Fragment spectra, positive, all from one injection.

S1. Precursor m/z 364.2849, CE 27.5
88.1127	1.00 (C5H14N+)
88.0764	0.37 (C4H10NO+)
306.8526	0.24
80.9485	0.22
151.0966	0.22
89.0603	0.18
164.9208	0.16
97.0074	0.15
245.0390	0.07
180.8948	0.07
252.0494	0.07
90.9773	0.06
133.0862	0.05
60.9677	0.05
73.0290	0.05 (C3H5O2+)
292.8761	0.05
281.0027	0.05
110.0891	0.05
Interpretation: Composition C22H38NO3+; not identified further. Estimated probability 0.97. RT = 89 s.
Ranked candidates for C22H34O3 [M+NH4]+: Ginkgolic acid, CCCCCCC=CCCCCCCCc1cccc(O)c1C(=O)O 13%; none of these 87%

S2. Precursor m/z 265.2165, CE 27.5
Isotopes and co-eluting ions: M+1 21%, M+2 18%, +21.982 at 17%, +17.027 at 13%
229.1953	1.00 (C17H25+)
159.1172	0.88
173.1329	0.57
80.9486	0.56
189.1641	0.46 (C14H21+)
97.0073	0.42
247.2063	0.32 (C17H27O+)
147.1171	0.27 (C11H15+)
149.0237	0.26
82.9456	0.25
265.2166	0.24 (C17H29O2+ precursor)
107.0859	0.23 (C8H11+)
133.1015	0.21 (C10H13+)
101.0603	0.15 (C5H9O2+)
87.0447	0.14 (C4H7O2+)
59.0500	0.13 (C3H7O+)
123.0809	0.13 (C8H11O+)
209.1171	0.13
141.0911	0.13 (C8H13O2+)
119.0860	0.11 (C9H11+)
177.1274	0.11 (C12H17O+)
72.0059	0.10
178.9682	0.10
191.1441	0.10 (C13H19O+)
111.0809	0.10 (C7H11O+)
137.9915	0.10
105.0704	0.09 (C8H9+)
57.0707	0.09 (C4H9+)
Interpretation: Composition C17H29O2+; not identified further. Estimated probability 0.95. RT = 96 s

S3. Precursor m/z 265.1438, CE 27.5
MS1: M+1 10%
149.0237	1.00 (C8H5O3+)
209.0815	0.23 (C11H13O4+)
80.9486	0.17
191.0708	0.17 (C11H11O3+)
87.0447	0.06 (C4H7O2+)
82.9456	0.06
128.9539	0.05
97.0066	0.04
164.9210	0.04
101.0602	0.04
57.0708	0.04
142.9394	0.03
229.1951	0.03
176.9614	0.03
187.0439	0.03
235.0938	0.03
204.1103	0.02
Interpretation: Likely formula C15H20O4 ([M+H]+, ion C15H21O4+). Estimated probability 0.98. RT = 112 s

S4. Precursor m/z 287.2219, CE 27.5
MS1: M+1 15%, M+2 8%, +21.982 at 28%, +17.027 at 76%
203.1281	1.00 (C10H19O4+)
139.1119	0.18 (C9H15O+)
181.0887	0.17
180.0811	0.17
82.9456	0.16
111.1173	0.11 (C8H15+)
80.9486	0.11
121.1016	0.10 (C9H13+)
97.0056	0.08
90.9772	0.08
184.1700	0.08
164.9207	0.07
166.9167	0.07
185.1175	0.07 (C10H17O3+)
97.0089	0.06
245.1752	0.06 (C13H25O4+)
69.0706	0.05 (C5H9+)
63.0004	0.03
97.1014	0.03
128.1293	0.03
98.9850	0.03
Interpretation: Likely formula C16H30O4 ([M+H]+, ion C16H31O4+). Likely class: Fatty Acyls. Estimated probability 0.96. RT = 145 s

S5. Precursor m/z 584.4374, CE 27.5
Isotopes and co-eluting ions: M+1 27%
117.0550	1.00 (C5H9O3+)
89.0604	0.51 (C4H9O2+)
133.0862	0.50 (C6H13O3+)
66.0323	0.40
66.0343	0.28
97.0063	0.20
161.0812	0.18 (C7H13O4+)
177.1125	0.13 (C8H17O4+)
59.0499	0.13 (C3H7O+)
149.1176	0.13 (C7H17O3+)
525.2563	0.07
574.7109	0.07
187.0034	0.06
197.9490	0.06
341.0257	0.06
150.8209	0.06
163.1312	0.06
246.8142	0.06
411.6724	0.06
65.0211	0.06
Interpretation: Composition C29H62NO10+; not identified further. Estimated probability 1.00. RT = 148 s

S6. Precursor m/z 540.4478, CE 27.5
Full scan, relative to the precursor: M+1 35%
89.0604	1.00
133.0862	0.92
66.0221	0.41
85.1018	0.23 (C6H13+)
57.0707	0.20 (C4H9+)
177.1125	0.20
66.0241	0.18
71.0864	0.18 (C5H11+)
97.0062	0.16
149.1176	0.16 (C7H17O3+)
107.0709	0.11 (C4H11O3+)
97.0092	0.11
327.2019	0.10 (C14H31O8+)
80.9486	0.09
90.9774	0.08
82.9456	0.06
220.9351	0.06
384.9362	0.06
85.8852	0.05
453.5019	0.05
54.0441	0.05
Interpretation: Likely formula C28H58O8 ([M+NH4]+, ion C28H62NO8+). Estimated probability 0.92. RT = 246 s.
Ranked candidates for C28H58O8 [M+NH4]+: CCCCCCCCCCCCCCOCCOCCOCCOCCOCCOCCOCCO 53%; none of these 47%

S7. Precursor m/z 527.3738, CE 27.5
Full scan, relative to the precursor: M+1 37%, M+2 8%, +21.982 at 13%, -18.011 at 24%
57.0708	1.00 (C4H9+)
397.2380	0.72 (C25H33O4+)
453.3006	0.56 (C29H41O4+)
309.1852	0.54 (C21H25O2+)
365.2478	0.52 (C25H33O2+)
89.0604	0.50
341.1744	0.44
133.0861	0.43
509.3631	0.41 (C33H49O4+)
97.0066	0.35
421.3130	0.19
351.1955	0.15
128.9539	0.13
267.1390	0.11 (C18H19O2+)
407.2584	0.11
164.9211	0.09
71.0864	0.09 (C5H11+)
295.1335	0.09
285.1128	0.09 (C17H17O4+)
323.2005	0.08 (C22H27O2+)
313.1802	0.08 (C20H25O3+)
253.1217	0.08
379.2638	0.07 (C26H35O2+)
502.8183	0.07
80.9485	0.07
177.1121	0.07
73.0543	0.06
Interpretation: Likely formula C33H50O5 ([M+H]+, ion C33H51O5+). Estimated probability 0.90. RT = 313 s

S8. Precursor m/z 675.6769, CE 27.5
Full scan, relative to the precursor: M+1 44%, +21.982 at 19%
338.3423	1.00 (C22H44NO+)
321.3158	0.47 (C22H41O+)
303.3052	0.41 (C22H39+)
97.1018	0.36 (C7H13+)
83.0863	0.35 (C6H11+)
95.0862	0.25 (C7H11+)
111.1174	0.24 (C8H15+)
81.0706	0.22 (C6H9+)
109.1018	0.22 (C8H13+)
69.0707	0.21 (C5H9+)
135.1172	0.20 (C10H15+)
71.0863	0.18 (C5H11+)
121.1016	0.18 (C9H13+)
114.0918	0.18 (C6H12NO+)
149.1328	0.17 (C11H17+)
57.0708	0.17 (C4H9+)
123.1173	0.15 (C9H15+)
125.1329	0.13 (C9H17+)
111.0810	0.12 (C7H11O+)
100.0763	0.11 (C5H10NO+)
163.1486	0.10 (C12H19+)
128.1073	0.10 (C7H14NO+)
85.1019	0.10 (C6H13+)
125.0966	0.09 (C8H13O+)
142.1230	0.08 (C8H16NO+)
139.1120	0.08 (C9H15O+)
67.0550	0.08 (C5H7+)
97.0074	0.07
Interpretation: Composition C44H87N2O2+; not identified further. Estimated probability 0.99. RT = 407 s

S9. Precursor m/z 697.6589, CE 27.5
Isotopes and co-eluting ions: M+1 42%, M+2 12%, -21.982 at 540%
360.3243	1.00 (C22H43NNaO+)
65.9823	0.59
97.0076	0.20
347.0880	0.07
395.9585	0.06
393.1513	0.06
415.9950	0.06
258.2500	0.06
346.8998	0.06
662.1960	0.05
454.0418	0.05
358.8803	0.05
168.0155	0.05
160.8112	0.04
303.9336	0.04
90.8787	0.04
101.0398	0.04 (C8H5+)
Interpretation: Composition C44H86N2NaO2+; not identified further. This ion alone may not settle the call. Estimated probability 0.97. RT = 408 s

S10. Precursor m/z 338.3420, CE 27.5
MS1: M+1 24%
338.3422	1.00 (C22H44NO+ precursor)
97.1018	0.99 (C7H13+)
83.0863	0.88 (C6H11+)
111.1173	0.62 (C8H15+)
69.0707	0.62 (C5H9+)
303.3051	0.61 (C22H39+)
95.0862	0.60 (C7H11+)
81.0706	0.58 (C6H9+)
321.3158	0.58 (C22H41O+)
57.0708	0.55 (C4H9+)
71.0863	0.47 (C5H11+)
109.1017	0.47 (C8H13+)
135.1171	0.43 (C10H15+)
149.1328	0.42 (C11H17+)
121.1016	0.40 (C9H13+)
114.0918	0.38 (C6H12NO+)
85.1019	0.33 (C6H13+)
100.0763	0.32 (C5H10NO+)
128.1074	0.26 (C7H14NO+)
123.1173	0.26 (C9H15+)
111.0810	0.26 (C7H11O+)
125.0965	0.23 (C8H13O+)
125.1329	0.22 (C9H17+)
97.0654	0.21 (C6H9O+)
163.1483	0.21 (C12H19+)
107.0860	0.19 (C8H11+)
142.1229	0.16 (C8H16NO+)
67.0551	0.15 (C5H7+)
Interpretation: Composition C22H44NO+; not identified further. Estimated probability 1.00. RT = 412 s

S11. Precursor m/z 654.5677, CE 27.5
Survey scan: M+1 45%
381.3006	1.00 (C23H41O4+)
383.3162	0.58 (C23H43O4+)
549.4890	0.46 (C35H65O4+)
71.0499	0.31 (C4H7O+)
95.0861	0.19 (C7H11+)
81.0706	0.18 (C6H9+)
83.0862	0.15 (C6H11+)
237.2216	0.15 (C16H29O+)
109.1017	0.14 (C8H13+)
89.0604	0.13
97.1018	0.12 (C7H13+)
57.0708	0.11 (C4H9+)
71.0863	0.11 (C5H11+)
123.1173	0.10 (C9H15+)
121.1016	0.10 (C9H13+)
135.1171	0.10 (C10H15+)
69.0707	0.10 (C5H9+)
67.0551	0.08 (C5H7+)
137.1327	0.07 (C10H17+)
239.2372	0.07 (C16H31O+)
111.1174	0.06 (C8H15+)
85.1019	0.06 (C6H13+)
219.2111	0.06 (C16H27+)
66.0220	0.05
149.1329	0.04 (C11H17+)
521.4572	0.03
409.3324	0.03
355.2848	0.02
Interpretation: [M+NH4]+ of TG 36:1, C39H72O6 (rule-based lipid annotation). RT = 832 s

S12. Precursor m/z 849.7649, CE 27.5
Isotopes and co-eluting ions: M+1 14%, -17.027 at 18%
578.5146	1.00 (C36H68NO4+)
577.5115	0.93
549.4795	0.53
81.0706	0.46 (C6H9+)
576.5081	0.45
550.4832	0.42 (C34H64NO4+)
95.0862	0.41 (C7H11+)
69.0707	0.38 (C5H9+)
83.0863	0.36 (C6H11+)
109.1018	0.33 (C8H13+)
97.1018	0.32 (C7H13+)
121.1016	0.31 (C9H13+)
548.4763	0.29
97.0082	0.26
67.0551	0.26 (C5H7+)
135.1170	0.24 (C10H15+)
237.2212	0.20 (C16H29O+)
111.1174	0.18 (C8H15+)
123.1172	0.18 (C9H15+)
96.0895	0.18
136.1202	0.17
238.2254	0.16
82.0739	0.13
98.1051	0.13
122.1049	0.12
84.0895	0.12
266.2565	0.12
219.2112	0.11 (C16H27+)
Interpretation: Composition C52H101N2O6+; not identified further. This ion alone may not settle the call. Estimated probability 0.95. RT = 1144 s

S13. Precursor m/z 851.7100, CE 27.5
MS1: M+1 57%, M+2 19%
851.7114	1.00 (C53H96NaO6+ precursor)
597.4865	0.28 (C37H66NaO4+)
575.5045	0.21 (C37H67O4+)
569.4551	0.17 (C35H62NaO4+)
547.4733	0.14 (C35H63O4+)
95.0861	0.05 (C7H11+)
81.0706	0.05 (C6H9+)
237.2216	0.05 (C16H29O+)
121.1016	0.04 (C9H13+)
83.0862	0.04 (C6H11+)
135.1171	0.04 (C10H15+)
97.1018	0.04 (C7H13+)
69.0703	0.03 (C5H9+)
109.1016	0.03 (C8H13+)
67.0547	0.03 (C5H7+)
123.1172	0.02 (C9H15+)
111.1173	0.02 (C8H15+)
265.2530	0.02 (C18H33O+)
149.1328	0.02 (C11H17+)
137.1328	0.02 (C10H17+)
219.2112	0.01 (C16H27+)
107.0860	0.01 (C8H11+)
63.9447	0.01
93.0705	0.01
277.2144	0.01
163.1484	0.01
71.0863	0.01
247.2427	0.01
Interpretation: Likely formula C53H96O6 ([M+Na]+, ion C53H96NaO6+). Estimated probability 0.94. RT = 1148 s

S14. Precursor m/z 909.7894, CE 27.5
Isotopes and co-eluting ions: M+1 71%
909.7889	1.00 (C57H106NaO6+ precursor)
627.5334	0.12 (C39H72NaO4+)
605.5500	0.09
653.5482	0.08 (C41H74NaO4+)
631.5671	0.07 (C41H75O4+)
577.5201	0.07 (C37H69O4+)
599.5030	0.06 (C37H68NaO4+)
95.0861	0.05 (C7H11+)
109.1017	0.05 (C8H13+)
83.0862	0.05 (C6H11+)
97.0076	0.03
101.0879	0.03
97.1019	0.03 (C7H13+)
81.0706	0.03 (C6H9+)
625.5191	0.03 (C39H70NaO4+)
571.4719	0.03
123.1171	0.02 (C9H15+)
226.9518	0.02
655.5641	0.02 (C41H76NaO4+)
101.0845	0.02
71.0863	0.02 (C5H11+)
603.5371	0.02 (C39H71O4+)
69.0707	0.02 (C5H9+)
135.1171	0.02 (C10H15+)
549.4877	0.02
584.8638	0.02
85.1018	0.02 (C6H13+)
111.1174	0.01 (C8H15+)
Interpretation: Tentative composition C57H106NaO6+. RT = 1336 s

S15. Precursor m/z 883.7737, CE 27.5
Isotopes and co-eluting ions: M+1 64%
883.7735	1.00 (C55H104NaO6+ precursor)
627.5345	0.14 (C39H72NaO4+)
599.5016	0.14 (C37H68NaO4+)
605.5511	0.13
65.9543	0.12
577.5190	0.10
601.5193	0.09
579.5370	0.08 (C37H71O4+)
95.0861	0.05 (C7H11+)
71.0864	0.05 (C5H11+)
81.0706	0.05 (C6H9+)
83.0863	0.04 (C6H11+)
90.9773	0.04
109.1018	0.04 (C8H13+)
97.0084	0.03
97.1019	0.03 (C7H13+)
65.9563	0.02
123.1173	0.02 (C9H15+)
85.1019	0.02 (C6H13+)
111.1174	0.02 (C8H15+)
226.9520	0.02
67.0550	0.02 (C5H7+)
121.1017	0.02 (C9H13+)
135.1176	0.02 (C10H15+)
69.0708	0.02 (C5H9+)
549.4911	0.02
265.2529	0.02 (C18H33O+)
137.1329	0.01 (C10H17+)
Interpretation: Likely formula C55H104O6 ([M+Na]+, ion C55H104NaO6+). Likely class: Glycerolipids. Estimated probability 0.93. RT = 1354 s

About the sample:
MS platform: Thermo Q Exactive Orbitrap
Study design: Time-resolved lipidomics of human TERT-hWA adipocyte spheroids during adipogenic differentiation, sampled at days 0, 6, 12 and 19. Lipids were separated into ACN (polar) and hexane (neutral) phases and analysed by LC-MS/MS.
Run type: blank
Method: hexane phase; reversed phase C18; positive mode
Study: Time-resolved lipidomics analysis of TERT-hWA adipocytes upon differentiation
